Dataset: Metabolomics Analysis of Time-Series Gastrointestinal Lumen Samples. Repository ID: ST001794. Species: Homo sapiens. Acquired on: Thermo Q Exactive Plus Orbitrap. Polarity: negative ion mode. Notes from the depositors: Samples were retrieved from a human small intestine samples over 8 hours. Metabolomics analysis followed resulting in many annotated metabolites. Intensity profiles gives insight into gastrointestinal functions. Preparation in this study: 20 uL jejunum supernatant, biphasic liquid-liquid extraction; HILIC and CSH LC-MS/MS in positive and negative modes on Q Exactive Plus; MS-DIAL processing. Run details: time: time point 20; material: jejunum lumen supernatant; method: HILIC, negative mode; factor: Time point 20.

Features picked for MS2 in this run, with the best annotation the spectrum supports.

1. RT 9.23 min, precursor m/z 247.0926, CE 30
185.055 100 C7H9N2O4- (C2H6O2 lost)
141.065 70 C6H9N2O2-
247.092 33 C9H15N2O6- (precursor)
74.023 29 C2H4NO2- glycinate
118.050 22 C4H8NO3- from *NC(C(=O)O)C(C)O
146.044 18 C5H8NO4- from *C(=O)NC(C(=O)O)C(C)O
128.034 13 C5H6NO3- from *C(=O)C(N)CCC(=O)O
185.091 12 C8H13N2O3- (CH2O3 lost)
203.066 7 C7H11N2O5- (C2H4O lost)
115.086 5 C5H11N2O-
82.028 3 C4H4NO-
229.081 2 C9H13N2O5- (H2O lost)
124.038 2 C6H6NO2-
113.070 2 C5H9N2O-
218.030 2
Assignment: Level 2: Glu-Thr | C9H16N2O6 | [M-H]- | CC(O)C(NC(=O)C(N)CCC(=O)O)C(=O)O

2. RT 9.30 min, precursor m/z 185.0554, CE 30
141.065 100 C6H9N2O2- (CO2 lost)
185.055 49 C7H9N2O4- (precursor)
113.034 27 C4H5N2O2- (C3H4O2 lost)
82.028 17 C4H4NO-
85.039 16 C3H5N2O-
168.029 16 C7H6NO4- (NH3 lost)
98.023 7 C4H4NO2- (C3H5NO2 lost)
113.070 4 C5H9N2O- (C2O3 lost)
112.027 4
Assignment: Ion formula C7H9N2O4-; adduct and structure open. Class: Carboxylic acids and derivatives. May be an in-source fragment.

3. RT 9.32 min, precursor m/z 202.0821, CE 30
184.071 100 C7H10N3O3- (H2O lost)
87.055 52 C3H7N2O-
114.018 35 C4H4NO3- (C3H8N2O lost)
202.082 27 C7H12N3O4- (precursor)
96.007 18 C4H2NO2-
70.028 13 C3H4NO-
199.816 6
140.081 3
58.028 3
113.070 2
158.092 2
131.046 2
74.024 2
150.013 2
Assignment: Ion formula C7H12N3O4-; adduct and structure open. Class: Carboxylic acids and derivatives.

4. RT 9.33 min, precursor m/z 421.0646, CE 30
421.064 100 C12H21O14S- (precursor)
96.959 23 HO4S-
241.001 18 C6H9O8S-
361.043 15 C10H17O12S- (C2H4O2 lost)
301.022 7 C8H13O10S-
180.979 1 C4H5O6S-
200.806 1
150.970 1
200.824 1
90.948 1
Assignment: Ion formula C12H21O14S-; adduct and structure open.

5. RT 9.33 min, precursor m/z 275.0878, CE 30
128.034 100 C5H6NO3-
146.044 66 C5H8NO4-
275.086 37 C10H15N2O7- (precursor)
102.054 23 C4H8NO2-
257.077 12 C10H13N2O6- (H2O lost)
127.050 11 C5H7N2O2-
213.087 7 C9H13N2O4- (CH2O3 lost)
169.097 4
239.066 3
182.131 2
60.060 2
Assignment: Ion formula C10H15N2O7-; adduct and structure open. Class: Carboxylic acids and derivatives.

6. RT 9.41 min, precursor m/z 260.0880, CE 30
260.088 100 C9H14N3O6- (precursor)
128.034 64 C5H6NO3-
144.076 54 C5H10N3O2-
145.060 37 C5H9N2O3-
131.044 35 C4H7N2O3-
113.034 28 C4H5N2O2-
115.002 26 C4H3O4-
88.039 26 C3H6NO2-
127.050 21 C5H7N2O2-
146.044 21 C5H8NO4-
71.012 18 C3H3O2-
216.098 18 C8H14N3O4- (CO2 lost)
102.054 17 C4H8NO2-
242.077 17 C9H12N3O5- (H2O lost)
199.072 15 C8H11N2O4- (CH3NO2 lost)
201.770 5
168.029 5 C7H6NO4- (C2H8N2O2 lost)
73.039 5 C2H5N2O-
96.008 4 C4H2NO2-
114.018 4 C4H4NO3-
202.082 3
Assignment: Likely formula C9H15N3O6 ([M-H]-, ion C9H14N3O6-).
Possible structures for C9H15N3O6 [M-H]- (probability): Gly-Gly-Glu, NCC(=O)NCC(=O)NC(CCC(=O)O)C(=O)O, p=0.06; Asn-Glu, NC(=O)CC(N)C(=O)NC(CCC(=O)O)C(=O)O, p=0.04; none of these, p=0.90

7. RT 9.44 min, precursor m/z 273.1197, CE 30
273.120 100 C10H17N4O5- (precursor)
127.050 78 C5H7N2O2-
211.119 20 C9H15N4O2- (CH2O3 lost)
145.060 19 C5H9N2O3-
140.081 16 C6H10N3O-
158.092 5 C6H12N3O2-
255.109 5 C10H15N4O4- (H2O lost)
170.092 5 C7H12N3O2-
193.108 4 C9H13N4O- (CH4O4 lost)
101.070 4 C4H9N2O-
194.093 3
246.909 3
128.033 3
221.214 2
75.933 2
Assignment: Ion formula C10H17N4O5-; adduct and structure open. Class: Carboxylic acids and derivatives.

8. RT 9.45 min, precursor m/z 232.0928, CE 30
202.082 100 C7H12N3O4- (CH2O lost)
232.093 84 C8H14N3O5- (precursor)
74.023 65 C2H4NO2-
99.924 34
115.919 24
127.050 24 C5H7N2O2-
175.940 23
187.940 21
116.927 19
141.065 17 C6H9N2O2- (C2H5NO3 lost)
140.081 16 C6H10N3O- (C2H4O4 lost)
186.933 15
145.060 11 C5H9N2O3- (C3H5NO2 lost)
100.932 10
104.034 10 C3H6NO3-
185.055 10 C7H9N2O4- (CH5NO lost)
70.028 9 C3H4NO-
144.922 8
157.930 8
73.039 7 C2H5N2O-
96.008 7 C4H2NO2-
114.018 6 C4H4NO3-
170.056 6 C6H8N3O3- (C2H6O2 lost)
129.935 5
117.065 5 C4H9N2O2-
142.943 5
87.055 5 C3H7N2O-
143.950 5
99.055 5 C4H7N2O-
188.066 5 C6H10N3O4- (C2H4O lost)
84.937 4
158.092 3
202.103 3
85.039 2
170.092 2
214.081 2
Assignment: Likely formula C8H15N3O5 ([M-H]-, ion C8H14N3O5-). Class: Carboxylic acids and derivatives.
Possible structures for C8H15N3O5 [M-H]- (probability): Glutaminyl-serine, NC(=O)CCC(N)C(=O)NC(CO)C(=O)O, p=0.28; none of these, p=0.72
